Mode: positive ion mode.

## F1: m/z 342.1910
(109.0654 426)(C7H9O+) (109.1017 435)(C8H13+)
(111.0808 634)(C7H11O+) (119.0858 1808)(C9H11+)
(121.0651 699)(C8H9O+) (121.1014 724)(C9H13+)
(122.0685 445) (127.0756 484)(C7H11O2+)
(133.1015 1125)(C10H13+) (137.0963 556)(C9H13O+)
(139.0755 601)(C8H11O2+) (149.0961 2996)(C10H13O+)
(150.0999 1172) (155.0703 2125)(C8H11O3+)
(161.0962 1395)(C11H13O+) (165.0915 476)(C10H13O2+)
(167.0339 3713)(C8H7O4+) (169.0501 450)(C8H9O4+)
(177.0914 1140)(C11H13O2+) (179.1068 1021)(C11H15O2+)
(181.0859 894)(C10H13O3+) (183.0657 461)(C9H11O4+)
(205.0862 752) (207.1014 1356)(C12H15O3+)
(223.0964 5249)(C12H15O4+) (225.1122 3423)(C12H17O4+)
(233.0806 706) (251.0915 8569)
(265.1796 416) (269.1018 8354)
(286.1284 10000)(C13H20NO6+ loss of C4H8) (301.0752 434)
(307.2271 426) (311.1851 530)
Ion formula C17H28NO6+; adduct and structure open. Eluted at 9.7 min.

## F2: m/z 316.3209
(85.1017 494)(C6H13+) (88.0762 1138)
(106.0866 2725) (134.0812 410)
(244.2634 238)(C15H34NO+ loss of C4H8O) (270.2790 423)
(316.3214 10000)(precursor)
Ion formula C19H42NO2+; adduct and structure open. Eluted at 9.7 min.

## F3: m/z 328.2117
(151.0390 592)(C8H7O3+) (191.1066 712)
(199.0601 3083)(C9H11O5+) (209.1172 3018)(C12H17O3+)
(219.1014 429) (237.1121 930)
(255.1226 3369)(C13H19O5+ loss of C4H11N) (265.1798 6733)(C16H25O3+ loss of CH5NO2)
(293.1750 979)(C17H25O4+ loss of H2O + NH3) (311.1852 10000)(C17H27O5+ loss of NH3)
Ion formula C17H30NO5+; adduct and structure open. Eluted at 9.7 min.

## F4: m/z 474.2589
(81.0704 1189)(C6H9+) (83.0861 759)(C6H11+)
(93.0704 628)(C7H9+) (95.0860 1262)(C7H11+)
(97.0654 844)(C6H9O+) (97.1016 723)(C7H13+)
(107.0861 627)(C8H11+) (109.0651 601)(C7H9O+)
(109.1017 809)(C8H13+) (111.0807 711)(C7H11O+)
(113.0602 634)(C6H9O2+) (120.9664 8013)
(121.1015 1263)(C9H13+) (123.0807 895)(C8H11O+)
(123.1174 788)(C9H15+) (127.0758 585)(C7H11O2+)
(135.1172 768)(C10H15+) (137.0597 414)(C8H9O2+)
(145.9978 459)(C2H6NNaO3P+) (149.1327 453)(C11H17+)
(164.0083 8066)(C2H8NNaO4P+) (195.0034 534)(C3H9NaO6P+)
(219.1747 463)(C15H23O+) (270.2792 1018)(C17H36NO+)
(288.2897 2289)(C17H38NO2+) (311.2580 10000)(C19H35O3+)
(333.2397 984) (431.2172 9565)(C19H37NaO7P+ loss of C2H5N)
(474.2584 3467)(precursor)
Ion C21H42NNaO7P+, likely [M+Na]+ of C21H42NO7P; structure open. Likely class: Glycerophospholipids. Eluted at 9.7 min.

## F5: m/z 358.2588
(121.0650 2888)(C8H9O+) (149.0962 10000)(C10H13O+)
(207.1380 1091)
Ion formula probably C19H36NO5+. This ion alone may not settle the call. Eluted at 9.7 min.

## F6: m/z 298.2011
(137.0962 10000)(C9H13O+) (141.0546 556)(C7H9O3+)
(179.1067 2524)(C11H15O2+) (197.1171 672)(C11H17O3+)
(207.1015 1016) (280.2636 1968)
(281.1746 760)(C16H25O4+ loss of NH3)
Ion C16H28NO4+, likely [M+NH4]+ of C16H24O4; structure open. Eluted at 9.7 min.

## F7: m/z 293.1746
(101.0238 2246) (119.0859 494)(C9H11+)
(133.1012 467)(C10H13+) (137.0962 3257)(C9H13O+)
(145.1014 584)(C11H13+) (159.1168 475)(C12H15+)
(163.1118 1068)(C11H15O+) (173.0964 1017)(C12H13O+)
(177.0914 684)(C11H13O2+) (187.1482 1065)(C14H19+)
(191.1067 4521)(C12H15O2+) (193.1224 590)
(215.1431 1030)(C15H19O+ loss of C2H6O3) (219.1017 3843)(C13H15O3+ loss of C4H10O)
(219.1742 464)(C15H23O+ loss of C2H2O3) (229.1588 1680)(C16H21O+ loss of CH2O2 + H2O)
(233.1536 446)(C15H21O2+ loss of C2H4O2) (237.1120 2231)(C13H17O4+ loss of C4H8)
(247.1693 9097)(C16H23O2+ loss of CH2O2) (257.1534 933)
(275.1642 10000)(C17H23O3+ loss of H2O) (293.1751 5640)(precursor)
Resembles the [M+H]+ spectrum of Terrecyclic Acid (C=C1C(=O)CC2C3CCC(C(=O)O)C12CC3(C)C, m/z 249.1485); the precursor differs by +C2H4O. Likely C17H24O4, observed as [M+H]+. The formula is firmer than the structure. Eluted at 9.8 min.

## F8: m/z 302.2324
(81.0705 3105)(C6H9+) (85.0654 5070)(C5H9O+)
(85.1018 412)(C6H13+) (88.0762 4541)
(95.0496 2523)(C6H7O+) (95.0860 3359)(C7H11+)
(102.0918 465) (106.0866 2531)
(113.0600 10000)(C6H9O2+) (131.0704 7287)(C6H11O3+)
(137.1325 1621)(C10H17+) (155.1431 797)(C10H19O+)
(169.0858 470) (241.2161 1731)(C15H29O2+ loss of CH3NO2)
(267.1952 1281) (270.2789 1692)
(285.2059 1820)(C16H29O4+ loss of NH3)
Ion formula C16H32NO4+; adduct and structure open. Eluted at 9.8 min.

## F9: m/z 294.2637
(85.1018 1987)(C6H13+) (89.0603 10000)
(107.0707 543)(C4H11O3+) (133.0860 3247)
(151.0966 8008)(C6H15O4+) (277.2374 3105)(C15H33O4+ loss of NH3)
Ion C15H36NO4+, likely [M+NH4]+ of C15H32O4; structure open. Likely class: Organooxygen compounds. Eluted at 9.9 min.
Chance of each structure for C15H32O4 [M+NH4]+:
  2-[2-(2-nonoxyethoxy)ethoxy]ethanol, CCCCCCCCCOCCOCCOCCO (0.45)
  2-[2-[2-(7-methyloctoxy)ethoxy]ethoxy]ethanol, CC(C)CCCCCCOCCOCCOCCO (0.04)
  none of these (0.51)

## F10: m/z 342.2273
(95.0861 519)(C7H11+) (107.0858 753)(C8H11+)
(109.1014 764)(C8H13+) (121.1016 751)(C9H13+)
(133.1015 523)(C10H13+) (135.1171 520)(C10H15+)
(149.0963 3672)(C10H13O+) (159.1170 420)(C12H15+)
(161.1327 773)(C12H17+) (163.1119 445)(C11H15O+)
(165.0906 789)(C10H13O2+) (173.0965 445)(C12H13O+)
(175.1120 623)(C12H15O+) (191.1068 1566)
(199.1483 577)(C15H19+) (201.1635 1614)(C15H21+)
(209.1181 404)(C12H17O3+) (215.1438 891)(C15H19O+)
(219.1006 1089) (223.1328 834)(C13H19O3+)
(229.1587 4600)(C16H21O+) (231.1747 651)(C16H23O+)
(233.1177 421) (247.1692 3074)(C16H23O2+ loss of C2H9NO3)
(257.1534 2245) (265.1797 1467)(C16H25O3+ loss of C2H7NO2)
(275.1640 9048) (279.1954 10000)(C17H27O3+ loss of CH5NO2)
(289.2166 731) (293.1746 5825)
(307.2269 818) (311.1848 1646)
(325.2008 4089)(C18H29O5+ loss of NH3)
Ion C18H32NO5+, likely [M+NH4]+ of C18H28O5; structure open. Eluted at 10.0 min.

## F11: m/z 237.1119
(83.0497 740)(C5H7O+) (97.0653 459)(C6H9O+)
(111.0443 3245)(C6H7O2+) (111.0807 1155)(C7H11O+)
(121.1015 419)(C9H13+) (125.0235 870)(C6H5O3+)
(125.0598 1205)(C7H9O2+) (135.0441 919)(C8H7O2+)
(139.0390 445)(C7H7O3+ loss of C6H10O) (149.0961 777)(C10H13O+ loss of C3H4O3)
(153.0546 4309)(C8H9O3+ loss of C5H8O) (163.0390 1058)(C9H7O3+ loss of C4H10O)
(163.1114 659)(C11H15O+ loss of C2H2O3) (177.0910 446)(C11H13O2+ loss of C2H4O2)
(181.0495 6636)(C9H9O4+ loss of C4H8) (181.1221 933)(C11H17O2+ loss of C2O2)
(191.1066 2483)(C12H15O2+ loss of CH2O2) (195.1015 1953)(C11H15O3+ loss of C2H2O)
(209.1171 10000)(C12H17O3+ loss of CO) (219.1014 1556)(C13H15O3+ loss of H2O)
(237.1119 7896)(precursor)
Ion formula C13H17O4+; adduct and structure open. Eluted at 10.0 min.

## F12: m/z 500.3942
(85.0655 683)(C5H9O+) (87.0446 1091)(C4H7O2+)
(88.0764 1212)(C4H10NO+) (93.0702 775)(C7H9+)
(95.0495 666)(C6H7O+) (95.0862 476)(C7H11+)
(97.0653 1517)(C6H9O+) (99.0445 1910)(C5H7O2+)
(99.0810 583)(C6H11O+) (101.0601 1143)(C5H9O2+)
(106.0868 459)(C4H12NO2+) (107.0859 538)(C8H11+)
(109.1018 524)(C8H13+) (111.0808 1251)(C7H11O+)
(113.0601 2334)(C6H9O2+) (123.0807 1281)(C8H11O+)
(135.0807 428)(C9H11O+) (137.0598 910)(C8H9O2+)
(137.0967 410)(C9H13O+) (139.0755 593)(C8H11O2+)
(149.0964 447)(C10H13O+) (149.1328 490)(C11H17+)
(153.0911 823)(C9H13O2+) (155.0708 961)(C8H11O3+)
(195.1016 712)(C11H15O3+) (213.1126 829)(C11H17O4+)
(270.2793 4006)(C17H36NO+) (288.2896 10000)(C17H38NO2+)
(330.3004 3235)(C19H40NO3+) (500.3910 3022)(precursor)
Ion formula probably C28H54NO6+. Eluted at 10.1 min.

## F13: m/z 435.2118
(115.0757 2773)(C6H11O2+) (146.9818 3330)(C2H5NaO4P+)
(203.0445 659)(C6H13NaO4P+) (221.0549 1233)(C6H15NaO5P+)
(321.1437 10000)(C12H27NaO6P+) (435.2129 684)(precursor)
Ion C18H37NaO8P+, likely [M+Na]+ of C18H37O8P; structure open. Likely class: Organic phosphoric acids and derivatives. Eluted at 10.2 min.
Chance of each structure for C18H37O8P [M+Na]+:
  bis(2-butoxyethyl) 2-(4-oxobutoxy)ethyl phosphate, CCCCOCCOP(=O)(OCCOCCCC)OCCOCCCC=O (0.11)
  CCCCOCCOP(=O)(OCCOCCCC)OCCOC(=O)CCC (in silico) (0.08)
  CCCCOCCOP(=O)(OCCOCCCC)OCCOC(=O)C(C)C (in silico) (0.03)
  none of these (0.78)

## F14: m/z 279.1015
(167.0855 5479)(C13H11+) (177.0698 465)(C14H9+)
(178.0776 580) (179.0855 848)(C14H11+)
(195.0804 4668)(C14H11O+ loss of C4H4O2) (205.0631 559)
(223.0753 10000)(C15H11O2+ loss of C3H4O) (233.0596 2002)(C16H9O2+ loss of C2H6O)
(251.0701 6196)(C16H11O3+ loss of C2H4)
Ion C18H15O3+, likely [M+H]+ of C18H14O3; structure open. Eluted at 10.2 min.
Chance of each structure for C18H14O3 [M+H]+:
  2-ethoxy-3-phenylnaphthalene-1,4-dione, CCOC1=C(c2ccccc2)C(=O)c2ccccc2C1=O (0.34)
  2-ethoxy-6-phenylnaphthalene-1,4-dione, CCOC1=CC(=O)c2cc(-c3ccccc3)ccc2C1=O (0.12)
  2-(4-ethoxyphenyl)naphthalene-1,4-dione, CCOc1ccc(C2=CC(=O)c3ccccc3C2=O)cc1 (0.05)
  2-ethoxy-5-phenylnaphthalene-1,4-dione, CCOC1=CC(=O)c2c(cccc2-c2ccccc2)C1=O (0.03)
  none of these (0.46)

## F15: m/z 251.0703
(81.0703 476) (93.0706 606)
(95.0861 584) (105.0336 454)(C7H5O+)
(107.0857 465) (109.0647 422)
(121.1012 688) (123.0807 444)
(135.1166 448) (145.0283 434)(C9H5O2+)
(152.0618 552) (153.0910 1448)
(163.1478 470) (165.0700 565)(C13H9+ loss of C3H2O3)
(167.0855 10000)(C13H11+ loss of C3O3) (177.0698 1593)(C14H9+ loss of C2H2O3)
(178.0778 1624)(C14H10+•) (179.0856 1508)(C14H11+ loss of C2O3)
(181.0644 439)(C13H9O+ loss of C3H2O2) (191.1434 972)
(193.1217 565) (194.0724 492)
(195.0805 7510)(C14H11O+ loss of C2O2) (205.0630 1284)
(205.1587 954) (209.1324 714)
(209.1534 1481) (223.0753 9780)(C15H11O2+ loss of CO)
(233.0597 1727)(C16H9O2+ loss of H2O) (233.1540 1053)
(233.1897 580) (251.0698 2032)(precursor)
Ion formula C16H11O3+; adduct and structure open. Eluted at 10.2 min.

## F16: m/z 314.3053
(86.0606 711)(C4H8NO+) (100.0762 1283)(C5H10NO+)
(109.1015 459)(C8H13+) (279.2314 1101)
(296.2948 10000)(C19H38NO+ loss of H2O) (314.3094 2771)(precursor)
Ion C19H40NO2+, likely [M+H]+ of C19H39NO2; structure open. Eluted at 10.2 min.

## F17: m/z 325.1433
(91.0548 434)(C7H7+) (129.0702 630)(C10H9+)
(167.0855 4580)(C13H11+) (177.0701 524)(C14H9+)
(178.0776 983) (179.0855 4233)(C14H11+)
(195.0804 4329)(C14H11O+) (205.0646 3582)(C15H9O+)
(207.1169 803)(C16H15+) (209.1169 419)(C12H17O3+)
(223.0753 10000)(C15H11O2+) (233.0596 9800)
(251.0698 5610) (251.1063 4412)
(279.1015 733)(C18H15O3+ loss of C2H6O)
Ion C20H21O4+, likely [M+H]+ of C20H20O4; structure open. Eluted at 10.3 min.
Chance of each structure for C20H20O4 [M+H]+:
  diethyl (E)-2,3-diphenylbut-2-enedioate, CCOC(=O)C(=C(C(=O)OCC)c1ccccc1)c1ccccc1 (0.34)
  none of these (0.66)

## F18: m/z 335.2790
(85.1018 1882)(C6H13+) (89.0602 10000)
(107.0706 688)(C4H11O3+) (133.0860 4763)
(151.0966 967)(C6H15O4+) (161.0962 917)
(165.0547 492) (177.1119 769)
(195.1227 4622)(C8H19O5+) (203.1066 1184)
(221.1171 4290) (277.1794 408)
(294.2065 462)
Ion C18H39O5+, likely [M+H]+ of C18H38O5; structure open. Likely class: Organooxygen compounds. Eluted at 10.3 min.
Chance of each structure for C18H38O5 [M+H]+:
  2-[2-[2-(2-decoxyethoxy)ethoxy]ethoxy]ethanol, CCCCCCCCCCOCCOCCOCCOCCO (0.30)
  2-[2-[2-[2-(3-methylnonoxy)ethoxy]ethoxy]ethoxy]ethanol, CCCCCCC(C)CCOCCOCCOCCOCCO (0.07)
  2-[2-[2-[2-(8-methylnonoxy)ethoxy]ethoxy]ethoxy]ethanol, CC(C)CCCCCCCOCCOCCOCCOCCO (0.06)
  2-[2-[2-[2-(7-methylnonoxy)ethoxy]ethoxy]ethoxy]ethanol, CCC(C)CCCCCCOCCOCCOCCOCCO (0.03)
  none of these (0.54)

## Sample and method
Mass spectrometer: Q Exactive
Method: positive mode
Run type: blank
Dataset: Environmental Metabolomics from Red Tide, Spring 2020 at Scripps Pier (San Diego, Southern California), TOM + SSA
